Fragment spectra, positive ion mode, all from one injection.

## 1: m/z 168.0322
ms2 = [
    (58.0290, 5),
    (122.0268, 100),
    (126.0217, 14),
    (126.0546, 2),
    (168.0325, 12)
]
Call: Likely formula C4H9NO4S ([M+H]+, ion C4H10NO4S+). Eluted at 126 s.
Annotated peaks: m/z 168.0325 C4H10NO4S+ precursor; m/z 126.0217 C2H8NO3S+ (loss of C2H2O); m/z 122.0268 C3H8NO2S+ (loss of CH2O2); m/z 58.0290 C2H4NO+

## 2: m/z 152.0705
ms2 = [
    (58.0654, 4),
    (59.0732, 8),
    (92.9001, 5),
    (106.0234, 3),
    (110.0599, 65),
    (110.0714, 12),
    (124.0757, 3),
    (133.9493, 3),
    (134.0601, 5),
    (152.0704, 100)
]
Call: Composition C8H10NO2+; not identified further. Eluted at 139 s.
Annotated peaks: m/z 152.0704 C8H10NO2+ precursor; m/z 134.0601 C8H8NO+ (loss of H2O); m/z 124.0757 C7H10NO+ (loss of CO); m/z 110.0599 C6H8NO+ (loss of C2H2O)

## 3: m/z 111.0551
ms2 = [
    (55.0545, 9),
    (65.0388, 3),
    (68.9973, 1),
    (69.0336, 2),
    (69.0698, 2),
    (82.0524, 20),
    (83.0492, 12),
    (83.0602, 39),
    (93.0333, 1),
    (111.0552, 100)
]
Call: Likely formula C5H6N2O ([M+H]+, ion C5H7N2O+). Eluted at 145 s.
Structure candidates for C5H6N2O [M+H]+, most likely first: Imidazole-4-acetaldehyde, O=CCc1c[nH]cn1 0.41; 1,2-dihydropyrazine-2-carbaldehyde, O=CC1C=NC=CN1 0.04; something else 0.55
Annotated peaks: m/z 111.0552 C5H7N2O+ precursor; m/z 83.0602 C4H7N2+ (loss of CO); m/z 69.0336 C4H5O+ (loss of CH2N2); m/z 55.0545 C4H7+ (loss of CN2O)

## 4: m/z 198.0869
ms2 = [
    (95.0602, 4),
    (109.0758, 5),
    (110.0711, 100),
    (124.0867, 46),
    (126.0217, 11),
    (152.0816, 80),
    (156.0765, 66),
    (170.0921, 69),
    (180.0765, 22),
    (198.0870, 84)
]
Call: Composition C8H12N3O3+; not identified further. Class: Carboxylic acids and derivatives. Eluted at 137 s.
Annotated peaks: m/z 198.0870 C8H12N3O3+ precursor; m/z 180.0765 C8H10N3O2+ (loss of H2O); m/z 170.0921 C7H12N3O2+ (loss of CO); m/z 156.0765 C6H10N3O2+ (loss of C2H2O); m/z 152.0816 C7H10N3O+ (loss of CH2O2); m/z 124.0867 C6H10N3+ (loss of C2H2O3); m/z 110.0711 C5H8N3+ (loss of C3H4O3); m/z 109.0758 C6H9N2+ (loss of C2H3NO3); m/z 95.0602 C5H7N2+

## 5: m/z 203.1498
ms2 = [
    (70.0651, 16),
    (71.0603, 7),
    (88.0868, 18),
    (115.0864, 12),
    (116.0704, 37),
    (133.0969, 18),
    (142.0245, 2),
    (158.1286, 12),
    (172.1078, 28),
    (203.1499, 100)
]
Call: Best structure, with high confidence: Symmetric dimethylarginine, CN=C(NC)NCCCC(N)C(=O)O (C8H18N4O2, [M+H]+). Class: Carboxylic acids and derivatives. Eluted at 124 s.
Structure candidates for C8H18N4O2 [M+H]+, most likely first: Symmetric dimethylarginine, CN=C(NC)NCCCC(N)C(=O)O 0.95; something else 0.05
Annotated peaks: m/z 203.1499 C8H19N4O2+ precursor; m/z 172.1078 C7H14N3O2+ (loss of CH5N); m/z 158.1286 C7H16N3O+ (loss of CH3NO); m/z 133.0969 C5H13N2O2+ (loss of C3H6N2); m/z 116.0704 C5H10NO2+ (loss of C3H9N3); m/z 115.0864 C5H11N2O+ (loss of C3H8N2O); m/z 88.0868 C3H10N3+; m/z 71.0603 C3H7N2+; m/z 70.0651 C4H8N+

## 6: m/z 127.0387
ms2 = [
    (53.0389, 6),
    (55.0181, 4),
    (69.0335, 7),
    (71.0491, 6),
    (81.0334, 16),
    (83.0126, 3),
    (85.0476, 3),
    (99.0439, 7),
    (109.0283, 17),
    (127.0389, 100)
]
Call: Composition C6H7O3+; not identified further. Eluted at 103 s.
Annotated peaks: m/z 127.0389 C6H7O3+ precursor; m/z 109.0283 C6H5O2+ (loss of H2O); m/z 99.0439 C5H7O2+ (loss of CO); m/z 83.0126 C4H3O2+ (loss of C2H4O); m/z 81.0334 C5H5O+ (loss of CH2O2); m/z 71.0491 C4H7O+ (loss of C2O2); m/z 69.0335 C4H5O+ (loss of C2H2O2); m/z 55.0181 C3H3O+ (loss of C3H4O2); m/z 53.0389 C4H5+ (loss of C2H2O3)

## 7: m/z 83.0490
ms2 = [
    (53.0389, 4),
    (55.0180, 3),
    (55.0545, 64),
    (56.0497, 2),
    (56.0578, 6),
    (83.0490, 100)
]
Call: Composition C5H7O+; not identified further. May be an in-source fragment. Eluted at 124 s.
Annotated peaks: m/z 83.0490 C5H7O+ precursor; m/z 55.0545 C4H7+ (loss of CO); m/z 55.0180 C3H3O+ (loss of C2H4); m/z 53.0389 C4H5+ (loss of CH2O)

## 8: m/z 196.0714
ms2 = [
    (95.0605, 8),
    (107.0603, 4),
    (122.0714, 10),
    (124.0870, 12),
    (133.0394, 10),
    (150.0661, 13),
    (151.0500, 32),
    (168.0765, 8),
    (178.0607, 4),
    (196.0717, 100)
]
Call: Likely formula C8H9N3O3 ([M+H]+, ion C8H10N3O3+). Class: Carboxylic acids and derivatives. Eluted at 132 s.
Annotated peaks: m/z 196.0717 C8H10N3O3+ precursor; m/z 178.0607 C8H8N3O2+ (loss of H2O); m/z 168.0765 C7H10N3O2+ (loss of CO); m/z 151.0500 C7H7N2O2+ (loss of CH3NO); m/z 150.0661 C7H8N3O+ (loss of CH2O2); m/z 133.0394 C7H5N2O+ (loss of CH5NO2); m/z 124.0870 C6H10N3+ (loss of C2O3); m/z 122.0714 C6H8N3+ (loss of C2H2O3); m/z 107.0603 C6H7N2+ (loss of C2H3NO3); m/z 95.0605 C5H7N2+

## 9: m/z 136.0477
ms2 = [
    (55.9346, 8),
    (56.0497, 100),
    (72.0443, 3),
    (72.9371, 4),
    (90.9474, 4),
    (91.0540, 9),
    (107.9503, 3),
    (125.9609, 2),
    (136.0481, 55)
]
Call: Composition C4H7N3NaO+; not identified further. This ion alone may not settle the call. Eluted at 107 s.
Annotated peaks: m/z 136.0481 C4H7N3NaO+ precursor; m/z 56.0497 C3H6N+ (loss of CHN2NaO)

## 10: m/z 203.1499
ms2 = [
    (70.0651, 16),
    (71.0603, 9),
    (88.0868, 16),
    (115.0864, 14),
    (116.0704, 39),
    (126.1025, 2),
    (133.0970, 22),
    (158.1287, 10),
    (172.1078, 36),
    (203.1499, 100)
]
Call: Best structure, with high confidence: Symmetric dimethylarginine, CN=C(NC)NCCCC(N)C(=O)O (C8H18N4O2, [M+H]+). Class: Carboxylic acids and derivatives. Eluted at 131 s.
Structure candidates for C8H18N4O2 [M+H]+, most likely first: Symmetric dimethylarginine, CN=C(NC)NCCCC(N)C(=O)O 0.95; something else 0.05
Annotated peaks: m/z 203.1499 C8H19N4O2+ precursor; m/z 172.1078 C7H14N3O2+ (loss of CH5N); m/z 158.1287 C7H16N3O+ (loss of CH3NO); m/z 133.0970 C5H13N2O2+ (loss of C3H6N2); m/z 126.1025 C6H12N3+ (loss of C2H7NO2); m/z 116.0704 C5H10NO2+ (loss of C3H9N3); m/z 115.0864 C5H11N2O+ (loss of C3H8N2O); m/z 88.0868 C3H10N3+; m/z 71.0603 C3H7N2+; m/z 70.0651 C4H8N+

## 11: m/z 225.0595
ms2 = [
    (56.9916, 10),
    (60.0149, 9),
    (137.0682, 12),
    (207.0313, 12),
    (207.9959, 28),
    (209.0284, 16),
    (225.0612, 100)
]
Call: No annotation. Eluted at 125 s.

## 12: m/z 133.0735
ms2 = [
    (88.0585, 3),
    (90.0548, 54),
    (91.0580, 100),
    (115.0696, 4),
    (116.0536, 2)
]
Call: Not annotated. Eluted at 110 s.

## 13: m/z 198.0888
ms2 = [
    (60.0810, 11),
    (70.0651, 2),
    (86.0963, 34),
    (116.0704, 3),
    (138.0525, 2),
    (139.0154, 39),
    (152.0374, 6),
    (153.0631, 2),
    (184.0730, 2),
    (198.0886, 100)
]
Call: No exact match. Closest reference: Phosphocholine, C[N+](C)(C)CCOP(=O)([O-])O ([M+H]+ 184.0733), shifted by +14.0157 (+CH2). Formula C6H16NO4P, [M+H]+. The formula is firmer than the structure. Eluted at 104 s.
Annotated peaks: m/z 198.0886 C6H17NO4P+ precursor; m/z 139.0154 C3H8O4P+ (loss of C3H9N); m/z 86.0963 C5H12N+; m/z 70.0651 C4H8N+; m/z 60.0810 C3H10N+

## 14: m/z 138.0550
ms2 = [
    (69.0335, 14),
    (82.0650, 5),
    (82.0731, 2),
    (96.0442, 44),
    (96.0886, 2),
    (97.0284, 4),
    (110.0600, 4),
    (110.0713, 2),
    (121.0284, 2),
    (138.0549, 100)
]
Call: Composition C7H8NO2+; not identified further. Eluted at 117 s.
Annotated peaks: m/z 138.0549 C7H8NO2+ precursor; m/z 121.0284 C7H5O2+ (loss of NH3); m/z 110.0600 C6H8NO+ (loss of CO); m/z 97.0284 C5H5O2+ (loss of C2H3N); m/z 96.0442 C5H6NO+ (loss of C2H2O); m/z 82.0650 C5H8N+ (loss of C2O2); m/z 69.0335 C4H5O+ (loss of C3H3NO)

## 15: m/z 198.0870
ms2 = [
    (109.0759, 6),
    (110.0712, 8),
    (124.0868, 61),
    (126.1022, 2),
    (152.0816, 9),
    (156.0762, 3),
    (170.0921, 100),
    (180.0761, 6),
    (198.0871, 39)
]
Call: Composition C8H12N3O3+; not identified further. Class: Carboxylic acids and derivatives. Eluted at 130 s.
Annotated peaks: m/z 198.0871 C8H12N3O3+ precursor; m/z 180.0761 C8H10N3O2+ (loss of H2O); m/z 170.0921 C7H12N3O2+ (loss of CO); m/z 152.0816 C7H10N3O+ (loss of CH2O2); m/z 124.0868 C6H10N3+ (loss of C2H2O3); m/z 110.0712 C5H8N3+ (loss of C3H4O3); m/z 109.0759 C6H9N2+ (loss of C2H3NO3)

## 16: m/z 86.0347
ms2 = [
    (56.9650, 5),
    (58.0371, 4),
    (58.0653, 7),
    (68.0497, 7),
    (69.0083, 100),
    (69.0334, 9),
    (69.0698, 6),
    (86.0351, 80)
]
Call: Likely formula C2H3N3O ([M+H]+, ion C2H4N3O+). Eluted at 120 s.
Structure candidates for C2H3N3O [M+H]+, most likely first: N=c1cn[nH]o1 0.17; cyanourea, N#CNC(N)=O 0.03; something else 0.80
Annotated peaks: m/z 86.0351 C2H4N3O+ precursor; m/z 69.0083 C2HN2O+ (loss of NH3)

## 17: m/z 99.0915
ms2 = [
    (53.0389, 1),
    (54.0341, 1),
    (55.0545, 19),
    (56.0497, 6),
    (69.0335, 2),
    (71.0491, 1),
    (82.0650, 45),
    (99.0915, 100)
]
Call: Composition C5H11N2+; not identified further. Eluted at 125 s.
Structure candidates for C5H10N2 [M+H]+, most likely first: 5-aminopentanenitrile, N#CCCCCN 0.44; something else 0.56
Annotated peaks: m/z 99.0915 C5H11N2+ precursor; m/z 82.0650 C5H8N+ (loss of NH3); m/z 56.0497 C3H6N+ (loss of C2H5N); m/z 55.0545 C4H7+ (loss of CH4N2)

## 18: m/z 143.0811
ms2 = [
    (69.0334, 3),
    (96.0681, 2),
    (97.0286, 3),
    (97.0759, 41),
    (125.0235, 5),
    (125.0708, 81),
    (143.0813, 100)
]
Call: Likely formula C6H10N2O2 ([M+H]+, ion C6H11N2O2+). Eluted at 113 s.
Structure candidates for C6H10N2O2 [M+H]+, most likely first: [5-(hydrazinylmethyl)furan-2-yl]methanol, NNCc1ccc(CO)o1 0.10; 1-(1-methylimidazol-4-yl)ethane-1,2-diol, Cn1cnc(C(O)CO)c1 0.09; something else 0.81
Annotated peaks: m/z 143.0813 C6H11N2O2+ precursor; m/z 125.0708 C6H9N2O+ (loss of H2O); m/z 97.0759 C5H9N2+ (loss of CH2O2); m/z 97.0286 C5H5O2+ (loss of CH6N2)

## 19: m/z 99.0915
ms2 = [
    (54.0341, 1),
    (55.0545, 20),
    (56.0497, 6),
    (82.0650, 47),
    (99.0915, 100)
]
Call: Composition C5H11N2+; not identified further. Class: Organonitrogen compounds. Eluted at 118 s.
Structure candidates for C5H10N2 [M+H]+, most likely first: 5-aminopentanenitrile, N#CCCCCN 0.44; something else 0.56
Annotated peaks: m/z 99.0915 C5H11N2+ precursor; m/z 82.0650 C5H8N+ (loss of NH3); m/z 56.0497 C3H6N+ (loss of C2H5N); m/z 55.0545 C4H7+ (loss of CH4N2)

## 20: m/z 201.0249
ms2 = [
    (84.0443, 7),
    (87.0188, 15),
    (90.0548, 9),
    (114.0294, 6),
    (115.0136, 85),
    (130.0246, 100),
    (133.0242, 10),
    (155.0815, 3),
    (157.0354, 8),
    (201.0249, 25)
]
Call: Likely formula C5H4N4O5 ([M+H]+, ion C5H5N4O5+). Eluted at 121 s.
Annotated peaks: m/z 201.0249 C5H5N4O5+ precursor; m/z 157.0354 C4H5N4O3+ (loss of CO2); m/z 133.0242 C3H5N2O4+ (loss of C2N2O); m/z 130.0246 C3H4N3O3+ (loss of C2HNO2); m/z 115.0136 C3H3N2O3+ (loss of C2H2N2O2); m/z 114.0294 C3H4N3O2+ (loss of C2HNO3); m/z 87.0188 C2H3N2O2+

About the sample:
Source: Homo sapiens
Material: cord serum
Method: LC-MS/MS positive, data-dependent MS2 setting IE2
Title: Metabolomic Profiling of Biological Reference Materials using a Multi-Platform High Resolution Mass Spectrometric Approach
